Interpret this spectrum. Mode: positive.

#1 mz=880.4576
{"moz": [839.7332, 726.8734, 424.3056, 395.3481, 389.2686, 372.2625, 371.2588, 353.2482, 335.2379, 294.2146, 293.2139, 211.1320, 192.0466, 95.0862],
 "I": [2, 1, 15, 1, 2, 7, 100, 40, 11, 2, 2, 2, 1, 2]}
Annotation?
No confident match or formula. tR 18.9 min.

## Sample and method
Organism: Mus musculus
Instrument: Q-Exactive
Study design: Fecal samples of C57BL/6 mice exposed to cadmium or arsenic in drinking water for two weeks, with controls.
Run details: medium: drinking water; method: nanoLC Q-Exactive positive DDA; strain: C57BL/6; material: feces; time: 2 weeks exposure
Project: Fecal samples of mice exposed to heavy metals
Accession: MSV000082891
